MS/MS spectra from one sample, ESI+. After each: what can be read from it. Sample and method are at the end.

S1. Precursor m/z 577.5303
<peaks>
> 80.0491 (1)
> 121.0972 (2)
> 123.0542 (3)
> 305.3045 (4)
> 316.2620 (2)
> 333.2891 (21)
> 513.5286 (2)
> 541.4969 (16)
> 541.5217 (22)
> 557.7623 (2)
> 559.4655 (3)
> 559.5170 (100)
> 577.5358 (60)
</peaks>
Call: Ion formula probably C36H69N2O3+. tR 11.1 min.
Ranked candidates for C36H68N2O3 [M+H]+: 0.21 2,3-bis(2-hydroxypentadecylamino)phenol, CCCCCCCCCCCCCC(O)CNc1cccc(O)c1NCC(O)CCCCCCCCCCCCC | 0.79 not listed
Peak formulas, by exact mass: 333.2891 C21H37N2O+ | 559.5170 C36H67N2O2+ (loss of H2O) | 577.5358 C36H69N2O3+ (precursor)

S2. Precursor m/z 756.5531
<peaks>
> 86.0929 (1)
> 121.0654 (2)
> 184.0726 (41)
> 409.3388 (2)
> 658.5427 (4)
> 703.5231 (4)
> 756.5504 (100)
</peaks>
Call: Fragments are those of a phosphatidylcholine. Mass fits PC 34:3, C42H78NO8P, as [M+H]+. tR 10.3 min.
Peak formulas, by exact mass: 121.0654 C8H9O+ | 184.0726 C5H15NO4P+ | 658.5427 C41H72NO5+ (loss of CH7O3P) | 703.5231 C39H76O8P+ (loss of C3H3N) | 756.5504 C42H79NO8P+ (precursor)

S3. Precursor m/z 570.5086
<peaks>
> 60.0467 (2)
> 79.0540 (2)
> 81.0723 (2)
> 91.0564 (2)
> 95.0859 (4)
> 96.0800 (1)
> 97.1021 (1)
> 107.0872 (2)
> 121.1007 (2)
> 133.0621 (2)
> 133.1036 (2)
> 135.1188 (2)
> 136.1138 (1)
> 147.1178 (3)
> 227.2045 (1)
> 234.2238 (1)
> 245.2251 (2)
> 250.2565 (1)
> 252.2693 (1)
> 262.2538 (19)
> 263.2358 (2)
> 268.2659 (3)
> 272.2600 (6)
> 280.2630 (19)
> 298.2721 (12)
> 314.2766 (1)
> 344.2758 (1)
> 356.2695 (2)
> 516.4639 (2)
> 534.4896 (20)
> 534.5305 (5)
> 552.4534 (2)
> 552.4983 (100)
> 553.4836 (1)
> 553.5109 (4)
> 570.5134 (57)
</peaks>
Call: The ion is C34H68NO5+. Likely class: Sphingolipids. tR 10.6 min.
Peak formulas, by exact mass: 95.0859 C7H11+ | 262.2538 C18H32N+ | 272.2600 C16H34NO2+ | 280.2630 C18H34NO+ | 298.2721 C18H36NO2+ | 534.4896 C34H64NO3+ (loss of 2 H2O) | 552.4983 C34H66NO4+ (loss of H2O) | 570.5134 C34H68NO5+ (precursor)

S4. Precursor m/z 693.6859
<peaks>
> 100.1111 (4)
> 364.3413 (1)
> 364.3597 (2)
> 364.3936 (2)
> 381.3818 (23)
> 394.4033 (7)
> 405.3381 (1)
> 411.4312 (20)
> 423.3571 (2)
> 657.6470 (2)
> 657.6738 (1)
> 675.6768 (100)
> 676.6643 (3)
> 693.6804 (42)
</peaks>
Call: Ion formula probably C44H89N2O3+. tR 11.0 min.
Peak formulas, by exact mass: 381.3818 C24H49N2O+ | 394.4033 C26H52NO+ | 411.4312 C26H55N2O+ | 675.6768 C44H87N2O2+ (loss of H2O) | 693.6804 C44H89N2O3+ (precursor)

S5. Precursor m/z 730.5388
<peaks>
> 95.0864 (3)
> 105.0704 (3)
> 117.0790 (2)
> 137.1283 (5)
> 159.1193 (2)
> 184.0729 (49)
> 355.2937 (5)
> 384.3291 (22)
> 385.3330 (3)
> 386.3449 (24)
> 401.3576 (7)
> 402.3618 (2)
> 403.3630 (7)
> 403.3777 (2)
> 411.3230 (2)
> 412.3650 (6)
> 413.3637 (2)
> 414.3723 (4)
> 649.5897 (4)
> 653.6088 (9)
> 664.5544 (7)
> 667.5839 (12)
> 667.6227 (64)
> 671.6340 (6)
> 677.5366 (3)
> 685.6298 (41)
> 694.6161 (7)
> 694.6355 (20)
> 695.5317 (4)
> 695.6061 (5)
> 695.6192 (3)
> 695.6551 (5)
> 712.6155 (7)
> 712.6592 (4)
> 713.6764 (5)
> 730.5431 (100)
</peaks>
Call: phosphatidylcholine; PC 32:2; C40H76NO8P; [M+H]+. tR 10.3 min.
Peak formulas, by exact mass: 95.0864 C7H11+ | 105.0704 C8H9+ | 184.0729 C5H15NO4P+ | 384.3291 C26H42NO+ | 386.3449 C26H44NO+ | 414.3723 C28H48NO+ | 730.5431 C40H77NO8P+ (precursor)

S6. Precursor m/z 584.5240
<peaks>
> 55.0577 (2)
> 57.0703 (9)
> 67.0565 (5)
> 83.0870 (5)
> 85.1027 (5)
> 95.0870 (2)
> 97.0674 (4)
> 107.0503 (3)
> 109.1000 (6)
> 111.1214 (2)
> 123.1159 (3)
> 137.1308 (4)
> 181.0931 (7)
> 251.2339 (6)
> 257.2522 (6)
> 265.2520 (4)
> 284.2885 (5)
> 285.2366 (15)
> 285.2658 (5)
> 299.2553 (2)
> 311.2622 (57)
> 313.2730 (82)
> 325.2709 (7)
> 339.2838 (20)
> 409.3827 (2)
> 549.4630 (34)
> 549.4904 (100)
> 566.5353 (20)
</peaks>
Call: The ion is C35H70NO5+. tR 11.5 min.
Peak formulas, by exact mass: 57.0703 C4H9+ | 109.1000 C8H13+ | 265.2520 C18H33O+ | 311.2622 C22H33N+• | 313.2730 C19H37O3+ | 549.4904 C35H65O4+ (loss of H2O + NH3)

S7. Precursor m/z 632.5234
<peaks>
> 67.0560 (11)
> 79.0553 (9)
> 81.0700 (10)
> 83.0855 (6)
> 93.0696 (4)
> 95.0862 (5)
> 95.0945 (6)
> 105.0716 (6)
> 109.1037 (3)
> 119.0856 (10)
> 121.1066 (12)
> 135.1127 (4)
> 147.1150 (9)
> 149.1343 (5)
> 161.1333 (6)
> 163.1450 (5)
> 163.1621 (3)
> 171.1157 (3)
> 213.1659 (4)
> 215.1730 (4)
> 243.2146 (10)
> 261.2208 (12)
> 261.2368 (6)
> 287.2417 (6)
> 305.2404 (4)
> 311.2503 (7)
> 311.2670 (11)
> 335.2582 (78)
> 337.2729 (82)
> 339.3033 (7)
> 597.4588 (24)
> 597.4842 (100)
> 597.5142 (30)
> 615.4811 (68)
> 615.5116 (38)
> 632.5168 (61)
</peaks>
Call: Formula only (level 4): ion C39H70NO5+; adduct uncertain. tR 10.7 min.
Peak formulas, by exact mass: 79.0553 C6H7+ | 81.0700 C6H9+ | 83.0855 C6H11+ | 95.0862 C7H11+ | 119.0856 C9H11+ | 161.1333 C12H17+ | 261.2208 C18H29O+ | 335.2582 C21H35O3+ | 337.2729 C21H37O3+ | 339.3033 C25H39+ | 597.4842 C39H65O4+ (loss of H2O + NH3) | 597.5142 C39H67NO3+•

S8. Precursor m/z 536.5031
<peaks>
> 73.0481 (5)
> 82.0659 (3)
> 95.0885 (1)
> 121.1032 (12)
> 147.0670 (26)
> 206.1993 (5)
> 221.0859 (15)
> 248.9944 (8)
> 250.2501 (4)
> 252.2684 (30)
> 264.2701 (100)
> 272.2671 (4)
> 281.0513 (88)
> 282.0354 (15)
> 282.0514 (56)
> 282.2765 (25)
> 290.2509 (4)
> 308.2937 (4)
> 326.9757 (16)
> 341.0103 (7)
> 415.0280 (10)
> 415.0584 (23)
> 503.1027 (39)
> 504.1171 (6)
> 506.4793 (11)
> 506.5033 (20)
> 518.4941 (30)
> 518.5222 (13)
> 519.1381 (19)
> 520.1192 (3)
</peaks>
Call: Lipid: Cer 18:1;O2/16:1 (C34H65NO3, [M+H]+). Double-bond positions are not determined. tR 11.1 min.
Peak formulas, by exact mass: 252.2684 C17H34N+ | 264.2701 C18H34N+ | 308.2937 C20H38NO+ | 518.4941 C34H64NO2+ (loss of H2O)

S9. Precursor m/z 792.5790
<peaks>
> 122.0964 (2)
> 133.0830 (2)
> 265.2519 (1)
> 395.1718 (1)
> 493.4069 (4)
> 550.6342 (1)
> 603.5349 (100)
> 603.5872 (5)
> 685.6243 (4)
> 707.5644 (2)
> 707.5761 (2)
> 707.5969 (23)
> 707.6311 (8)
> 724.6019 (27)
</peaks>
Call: Level 3: PG 36:2 | C42H79O10P | [M+NH4]+. tR 13.4 min.
Peak formulas, by exact mass: 493.4069 C27H57O7+ | 603.5349 C39H71O4+ (loss of C3H12NO6P)

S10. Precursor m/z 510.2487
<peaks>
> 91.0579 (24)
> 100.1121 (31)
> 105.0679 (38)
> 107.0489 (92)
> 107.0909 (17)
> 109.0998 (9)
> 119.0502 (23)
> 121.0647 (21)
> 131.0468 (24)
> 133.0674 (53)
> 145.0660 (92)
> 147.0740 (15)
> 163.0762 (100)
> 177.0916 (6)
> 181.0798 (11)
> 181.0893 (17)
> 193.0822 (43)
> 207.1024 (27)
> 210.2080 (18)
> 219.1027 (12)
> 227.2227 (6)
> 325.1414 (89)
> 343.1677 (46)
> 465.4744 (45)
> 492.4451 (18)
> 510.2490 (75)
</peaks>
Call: The ion is C29H36NO7+. tR 10.3 min.
Peak formulas, by exact mass: 107.0489 C7H7O+ | 119.0502 C8H7O+ | 121.0647 C8H9O+ | 145.0660 C10H9O+ | 163.0762 C10H11O2+ | 177.0916 C11H13O2+ | 181.0893 C13H11N+• | 207.1024 C12H15O3+ | 219.1027 C13H15O3+ | 325.1414 C20H21O4+ (loss of C9H15NO3) | 343.1677 C24H23O2+ (loss of C5H13NO5) | 510.2490 C29H36NO7+ (precursor)

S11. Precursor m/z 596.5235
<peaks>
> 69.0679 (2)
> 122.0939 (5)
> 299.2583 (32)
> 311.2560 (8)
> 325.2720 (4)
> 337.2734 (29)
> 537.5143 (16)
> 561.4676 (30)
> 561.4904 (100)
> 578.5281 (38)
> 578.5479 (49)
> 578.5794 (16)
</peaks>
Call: Lipid: DG 15:0_18:2 (C36H66O5, [M+NH4]+). Chain lengths come from the fragments; sn-positions and double-bond positions are open. tR 11.1 min.
Peak formulas, by exact mass: 299.2583 C18H35O3+ | 311.2560 C19H35O3+ | 325.2720 C20H37O3+ | 337.2734 C21H37O3+ | 561.4904 C36H65O4+ (loss of H2O + NH3)

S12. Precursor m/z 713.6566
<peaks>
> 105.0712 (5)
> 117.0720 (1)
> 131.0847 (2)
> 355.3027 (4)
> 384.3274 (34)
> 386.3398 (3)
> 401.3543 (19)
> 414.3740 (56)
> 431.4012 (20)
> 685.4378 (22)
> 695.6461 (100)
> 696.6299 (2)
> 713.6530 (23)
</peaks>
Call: Ion formula probably C46H85N2O3+. tR 10.9 min.
Peak formulas, by exact mass: 105.0712 C8H9+ | 384.3274 C26H42NO+ | 401.3543 C26H45N2O+ | 414.3740 C28H48NO+ | 431.4012 C28H51N2O+ | 695.6461 C46H83N2O2+ (loss of H2O) | 713.6530 C46H85N2O3+ (precursor)

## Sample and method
Source given for the study: unidentified soil organisms
MS platform: TripleTOF 5600
Material: soil
Method: positive mode, TripleTOF 5600
Project: Nitrogen deposition soil samples
